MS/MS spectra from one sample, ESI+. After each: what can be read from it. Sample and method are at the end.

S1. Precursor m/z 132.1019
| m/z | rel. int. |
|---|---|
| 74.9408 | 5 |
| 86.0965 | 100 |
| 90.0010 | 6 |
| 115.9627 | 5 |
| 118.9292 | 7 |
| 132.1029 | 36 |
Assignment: Likely formula C6H13NO2 ([M+H]+, ion C6H14NO2+). Class: Carboxylic acids and derivatives. tR 419 s.
Structure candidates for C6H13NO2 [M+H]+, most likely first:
Isoleucine, CCC(C)C(N)C(=O)O (0.30)
Leucine, CC(C)CC(N)C(=O)O (0.05)
none of these (0.65)
Fragment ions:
86.0965 = C5H12N+
132.1029 = C6H14NO2+ (precursor)

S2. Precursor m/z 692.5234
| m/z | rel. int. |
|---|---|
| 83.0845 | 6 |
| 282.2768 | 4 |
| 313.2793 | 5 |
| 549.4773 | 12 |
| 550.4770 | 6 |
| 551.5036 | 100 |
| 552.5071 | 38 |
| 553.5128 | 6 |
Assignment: Lipid: PE 32:0 (C37H74NO8P, [M+H]+). tR 502 s.
Fragment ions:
83.0845 = C6H11+
551.5036 = C35H67O4+

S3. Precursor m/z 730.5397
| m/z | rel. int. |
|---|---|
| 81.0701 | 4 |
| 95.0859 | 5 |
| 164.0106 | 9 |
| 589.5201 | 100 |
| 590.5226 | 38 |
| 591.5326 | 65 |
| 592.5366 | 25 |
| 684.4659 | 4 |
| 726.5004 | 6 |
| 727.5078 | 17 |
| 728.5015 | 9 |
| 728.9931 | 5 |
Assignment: PE 35:2, C40H76NO8P, [M+H]+; phosphatidylethanolamine by its class-specific fragments. tR 480 s.
Fragment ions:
81.0701 = C6H9+
95.0859 = C7H11+
164.0106 = C4H7NO4P+
589.5201 = C38H69O4+
591.5326 = C38H71O4+

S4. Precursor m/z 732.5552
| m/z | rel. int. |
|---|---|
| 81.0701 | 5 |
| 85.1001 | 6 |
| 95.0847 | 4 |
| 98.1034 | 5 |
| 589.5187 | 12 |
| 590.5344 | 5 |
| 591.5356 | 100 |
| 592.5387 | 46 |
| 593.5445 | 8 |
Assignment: phosphatidylethanolamine; PE 35:1; C40H78NO8P; [M+H]+. tR 461 s.
Fragment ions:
81.0701 = C6H9+
95.0847 = C7H11+
589.5187 = C38H69O4+
591.5356 = C38H71O4+

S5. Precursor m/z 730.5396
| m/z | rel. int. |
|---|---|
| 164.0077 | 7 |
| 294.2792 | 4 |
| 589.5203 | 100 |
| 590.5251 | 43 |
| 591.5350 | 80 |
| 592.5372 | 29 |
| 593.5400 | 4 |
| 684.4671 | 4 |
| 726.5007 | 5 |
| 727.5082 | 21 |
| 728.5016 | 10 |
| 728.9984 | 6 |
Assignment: phosphatidylethanolamine; PE 35:2; C40H76NO8P; [M+H]+. tR 479 s.
Fragment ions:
294.2792 = C19H36NO+
589.5203 = C38H69O4+
591.5350 = C38H71O4+

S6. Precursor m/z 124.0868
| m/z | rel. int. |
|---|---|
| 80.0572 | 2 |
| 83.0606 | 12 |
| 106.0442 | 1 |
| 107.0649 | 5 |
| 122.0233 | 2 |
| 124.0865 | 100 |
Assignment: Ion formula C6H10N3+; adduct and structure open. tR 361 s.
Fragment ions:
83.0606 = C4H7N2+
124.0865 = C6H10N3+ (precursor)

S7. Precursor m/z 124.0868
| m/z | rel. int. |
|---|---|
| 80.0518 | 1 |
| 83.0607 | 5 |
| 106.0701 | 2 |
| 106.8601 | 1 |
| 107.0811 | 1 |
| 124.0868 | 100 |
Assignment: Ion formula C6H10N3+; adduct and structure open. tR 430 s.
Fragment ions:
83.0607 = C4H7N2+
124.0868 = C6H10N3+ (precursor)

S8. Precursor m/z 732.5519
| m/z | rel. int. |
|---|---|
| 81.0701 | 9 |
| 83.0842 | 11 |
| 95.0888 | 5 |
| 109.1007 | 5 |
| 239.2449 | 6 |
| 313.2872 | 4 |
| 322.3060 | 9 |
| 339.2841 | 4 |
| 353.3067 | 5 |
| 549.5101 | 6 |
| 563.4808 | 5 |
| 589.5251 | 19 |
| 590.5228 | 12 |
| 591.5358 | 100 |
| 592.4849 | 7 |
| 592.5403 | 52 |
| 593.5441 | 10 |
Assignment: Fragments are those of a phosphatidylethanolamine. Mass fits PE 35:1, C40H78NO8P, as [M+H]+. tR 460 s.
Fragment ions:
81.0701 = C6H9+
109.1007 = C8H13+
591.5358 = C38H71O4+
592.5403 = C34H75NO4P+

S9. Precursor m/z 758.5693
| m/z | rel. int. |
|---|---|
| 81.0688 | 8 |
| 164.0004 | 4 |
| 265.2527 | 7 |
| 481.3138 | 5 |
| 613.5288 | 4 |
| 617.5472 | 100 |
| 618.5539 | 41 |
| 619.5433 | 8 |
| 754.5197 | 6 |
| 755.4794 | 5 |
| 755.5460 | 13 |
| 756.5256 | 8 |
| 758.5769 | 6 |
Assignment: phosphatidylethanolamine; PE 37:2; C42H80NO8P; [M+H]+. tR 495 s.
Fragment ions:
265.2527 = C18H33O+
619.5433 = C36H76O5P+
758.5769 = C42H81NO8P+ (precursor)

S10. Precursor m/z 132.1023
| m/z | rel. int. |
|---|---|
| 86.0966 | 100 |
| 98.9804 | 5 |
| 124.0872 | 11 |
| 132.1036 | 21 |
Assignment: Likely formula C6H13NO2 ([M+H]+, ion C6H14NO2+). tR 355 s.
Structure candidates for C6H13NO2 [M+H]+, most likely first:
Isoleucine, CCC(C)C(N)C(=O)O (0.30)
Leucine, CC(C)CC(N)C(=O)O (0.05)
none of these (0.65)
Fragment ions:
86.0966 = C5H12N+

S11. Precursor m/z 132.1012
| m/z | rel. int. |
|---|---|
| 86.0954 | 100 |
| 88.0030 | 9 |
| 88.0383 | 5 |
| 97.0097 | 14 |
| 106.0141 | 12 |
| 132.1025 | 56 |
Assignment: No confident match or formula. tR 452 s.

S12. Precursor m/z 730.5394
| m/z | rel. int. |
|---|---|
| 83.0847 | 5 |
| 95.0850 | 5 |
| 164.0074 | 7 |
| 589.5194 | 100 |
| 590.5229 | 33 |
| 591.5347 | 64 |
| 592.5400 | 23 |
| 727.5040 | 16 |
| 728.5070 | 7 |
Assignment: PE 35:2, C40H76NO8P, [M+H]+; phosphatidylethanolamine by its class-specific fragments. tR 480 s.
Fragment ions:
83.0847 = C6H11+
95.0850 = C7H11+
589.5194 = C38H69O4+
591.5347 = C38H71O4+

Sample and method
Species: Escherichia coli
Mass spectrometer: maXis 4G
Preparation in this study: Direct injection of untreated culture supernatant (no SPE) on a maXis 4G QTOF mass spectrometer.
Method: direct injection, maXis 4G
Material: culture supernatant
Extract: untreated, no SPE
Setting: American Gut bloom isolates
Dataset: AMG Bloom Attack untreated supernatant
